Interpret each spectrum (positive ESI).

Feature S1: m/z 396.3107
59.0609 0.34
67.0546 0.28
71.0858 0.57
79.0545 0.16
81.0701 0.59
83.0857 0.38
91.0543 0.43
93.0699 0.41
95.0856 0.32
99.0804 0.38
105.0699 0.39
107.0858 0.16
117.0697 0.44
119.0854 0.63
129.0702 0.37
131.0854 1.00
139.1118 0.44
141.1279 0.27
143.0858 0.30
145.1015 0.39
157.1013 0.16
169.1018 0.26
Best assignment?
Ion formula C23H42NO4+; adduct and structure open. tR 300 s.
Peak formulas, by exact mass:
  169.1018 C13H13+
  157.1013 C12H13+
  145.1015 C11H13+
  143.0858 C11H11+
  141.1279 C9H17O+
  139.1118 C9H15O+
  131.0854 C10H11+
  129.0702 C10H9+
  119.0854 C9H11+
  117.0697 C9H9+
  107.0858 C8H11+
  105.0699 C8H9+
  99.0804 C6H11O+
  95.0856 C7H11+
  93.0699 C7H9+
  91.0543 C7H7+
  83.0857 C6H11+
  81.0701 C6H9+
  79.0545 C6H7+
  71.0858 C5H11+
  67.0546 C5H7+

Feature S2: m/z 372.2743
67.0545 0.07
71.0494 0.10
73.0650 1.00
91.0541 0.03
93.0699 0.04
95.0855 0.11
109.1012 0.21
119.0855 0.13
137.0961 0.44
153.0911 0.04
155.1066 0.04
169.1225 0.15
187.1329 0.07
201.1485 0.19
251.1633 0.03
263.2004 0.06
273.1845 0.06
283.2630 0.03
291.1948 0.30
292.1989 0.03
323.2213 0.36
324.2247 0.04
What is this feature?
Ion formula C20H38NO5+; adduct and structure open. tR 300 s.
Peak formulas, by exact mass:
  323.2213 C19H31O4+ loss of CH7NO
  291.1948 C18H27O3+ loss of C2H11NO2
  273.1845 C18H25O2+ loss of C2H13NO3
  263.2004 C17H27O2+
  201.1485 C11H21O3+
  187.1329 C10H19O3+
  169.1225 C10H17O2+
  155.1066 C9H15O2+
  137.0961 C9H13O+
  119.0855 C9H11+
  109.1012 C8H13+
  95.0855 C7H11+
  93.0699 C7H9+
  73.0650 C4H9O+
  71.0494 C4H7O+
  67.0545 C5H7+

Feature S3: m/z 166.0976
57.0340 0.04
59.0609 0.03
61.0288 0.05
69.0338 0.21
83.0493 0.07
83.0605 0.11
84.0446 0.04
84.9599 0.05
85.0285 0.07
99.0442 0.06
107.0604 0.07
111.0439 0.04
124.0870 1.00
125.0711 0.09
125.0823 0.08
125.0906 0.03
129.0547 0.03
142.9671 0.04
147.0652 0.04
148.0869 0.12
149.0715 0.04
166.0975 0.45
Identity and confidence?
C8H12N3O+; most likely C8H11N3O as [M+H]+. No structure assigned. tR 304 s.
Peak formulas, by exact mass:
  166.0975 C8H12N3O+ (precursor)
  149.0715 C8H9N2O+ loss of NH3
  148.0869 C8H10N3+ loss of H2O
  125.0711 C6H9N2O+ loss of C2H3N
  124.0870 C6H10N3+ loss of C2H2O
  107.0604 C6H7N2+ loss of C2H5NO
  84.0446 C4H6NO+ loss of C4H6N2
  83.0605 C4H7N2+ loss of C4H5NO
  83.0493 C5H7O+ loss of C3H5N3
  69.0338 C4H5O+ loss of C4H7N3
  57.0340 C3H5O+
Ranked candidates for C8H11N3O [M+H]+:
  N-(2,5-dimethylpyrimidin-4-yl)acetamide, CC(=O)Nc1nc(C)ncc1C (in silico) (0.07)
  1-(4,6-dimethyl-1,3,5-triazin-2-yl)prop-1-en-2-ol, CC(O)=Cc1nc(C)nc(C)n1 (0.05)
  none of these (0.88)

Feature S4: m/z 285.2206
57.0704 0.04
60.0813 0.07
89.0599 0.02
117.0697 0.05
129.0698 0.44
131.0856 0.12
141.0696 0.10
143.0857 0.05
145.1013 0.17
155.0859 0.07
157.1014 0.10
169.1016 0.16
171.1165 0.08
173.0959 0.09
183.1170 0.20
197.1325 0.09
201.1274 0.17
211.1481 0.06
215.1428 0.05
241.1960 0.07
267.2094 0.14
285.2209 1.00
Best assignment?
Ion formula C20H29O+; adduct and structure open. tR 301 s.
Peak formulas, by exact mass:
  285.2209 C20H29O+ (precursor)
  267.2094 C20H27+ loss of H2O
  241.1960 C18H25+ loss of C2H4O
  215.1428 C15H19O+ loss of C5H10
  211.1481 C16H19+ loss of C4H10O
  201.1274 C14H17O+ loss of C6H12
  197.1325 C15H17+ loss of C5H12O
  183.1170 C14H15+
  173.0959 C12H13O+
  171.1165 C13H15+
  169.1016 C13H13+
  157.1014 C12H13+
  155.0859 C12H11+
  145.1013 C11H13+
  143.0857 C11H11+
  141.0696 C11H9+
  131.0856 C10H11+
  129.0698 C10H9+
  117.0697 C9H9+
  57.0704 C4H9+

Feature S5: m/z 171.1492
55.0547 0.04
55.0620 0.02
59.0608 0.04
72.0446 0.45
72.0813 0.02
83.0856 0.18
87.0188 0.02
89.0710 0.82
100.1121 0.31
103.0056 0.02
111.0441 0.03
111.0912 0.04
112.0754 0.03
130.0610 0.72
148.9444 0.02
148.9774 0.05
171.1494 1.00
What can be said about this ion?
C9H19N2O+; most likely C9H18N2O as [M+H]+. No structure assigned. tR 304 s.
Peak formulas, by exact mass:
  171.1494 C9H19N2O+ (precursor)
  111.0912 C6H11N2+ loss of C3H8O
  100.1121 C6H14N+ loss of C3H5NO
  89.0710 C3H9N2O+ loss of C6H10
  83.0856 C6H11+ loss of C3H8N2O
  72.0446 C3H6NO+ loss of C6H13N
  59.0608 C2H7N2+
  55.0547 C4H7+

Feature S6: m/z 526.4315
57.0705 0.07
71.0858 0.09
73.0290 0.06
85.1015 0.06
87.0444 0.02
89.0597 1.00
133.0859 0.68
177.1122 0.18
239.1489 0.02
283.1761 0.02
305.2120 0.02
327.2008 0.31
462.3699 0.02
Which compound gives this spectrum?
C27H60NO8+; most likely C27H56O8 as [M+NH4]+. No structure assigned. Likely class: Organooxygen compounds. tR 305 s.
Peak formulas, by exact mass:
  327.2008 C14H31O8+
  85.1015 C6H13+
  73.0290 C3H5O2+
  71.0858 C5H11+
  57.0705 C4H9+
Ranked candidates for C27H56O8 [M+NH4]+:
  CCCCCCCCCCCCCOCCOCCOCCOCCOCCOCCOCCO (0.19)
  CCCCCCCCCCCC(C)OCCOCCOCCOCCOCCOCCOCCO (in silico) (0.10)
  none of these (0.71)

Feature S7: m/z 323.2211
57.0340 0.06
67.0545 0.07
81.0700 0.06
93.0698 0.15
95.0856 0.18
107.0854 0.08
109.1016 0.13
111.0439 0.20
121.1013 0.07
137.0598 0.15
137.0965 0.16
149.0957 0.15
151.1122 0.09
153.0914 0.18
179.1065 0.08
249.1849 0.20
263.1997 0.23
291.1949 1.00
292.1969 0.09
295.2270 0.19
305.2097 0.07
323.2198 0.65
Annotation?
Ion formula C19H31O4+; adduct and structure open. tR 301 s.
Peak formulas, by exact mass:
  323.2198 C19H31O4+ (precursor)
  305.2097 C19H29O3+ loss of H2O
  295.2270 C18H31O3+ loss of CO
  291.1949 C18H27O3+ loss of CH4O
  263.1997 C17H27O2+ loss of C2H4O2
  249.1849 C16H25O2+ loss of C3H6O2
  179.1065 C11H15O2+
  153.0914 C9H13O2+
  151.1122 C10H15O+
  149.0957 C10H13O+
  137.0965 C9H13O+
  137.0598 C8H9O2+
  121.1013 C9H13+
  111.0439 C6H7O2+
  109.1016 C8H13+
  107.0854 C8H11+
  95.0856 C7H11+
  93.0698 C7H9+
  81.0700 C6H9+
  67.0545 C5H7+
  57.0340 C3H5O+

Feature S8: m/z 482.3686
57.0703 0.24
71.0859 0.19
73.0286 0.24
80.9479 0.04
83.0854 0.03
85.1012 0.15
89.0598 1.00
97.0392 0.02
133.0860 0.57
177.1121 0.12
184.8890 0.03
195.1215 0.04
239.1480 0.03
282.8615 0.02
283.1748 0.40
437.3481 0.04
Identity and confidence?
C24H52NO8+; most likely C24H48O8 as [M+NH4]+. No structure assigned. Likely class: Carboxylic acids and derivatives. tR 305 s.
Peak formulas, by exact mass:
  437.3481 C23H49O7+ loss of CH3NO
  283.1748 C12H27O7+
  177.1121 C8H17O4+
  133.0860 C6H13O3+
  89.0598 C4H9O2+
  85.1012 C6H13+
  73.0286 C3H5O2+
  71.0859 C5H11+
  57.0703 C4H9+
Ranked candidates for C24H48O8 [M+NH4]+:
  CCCCCCCCCCCOCCOCCOCCOCCOCCOCCOC=O (in silico) (0.06)
  CCCCCCCCCCCC(=O)OCCOCCOCCOCCOCCOCCO (0.04)
  none of these (0.90)

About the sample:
Source given for the study: environmental samples
Acquired on: Q Exactive
Preparation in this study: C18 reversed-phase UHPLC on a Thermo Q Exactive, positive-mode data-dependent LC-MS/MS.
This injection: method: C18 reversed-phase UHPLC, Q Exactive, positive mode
Title: EMP 500 Metabolomics
Keywords: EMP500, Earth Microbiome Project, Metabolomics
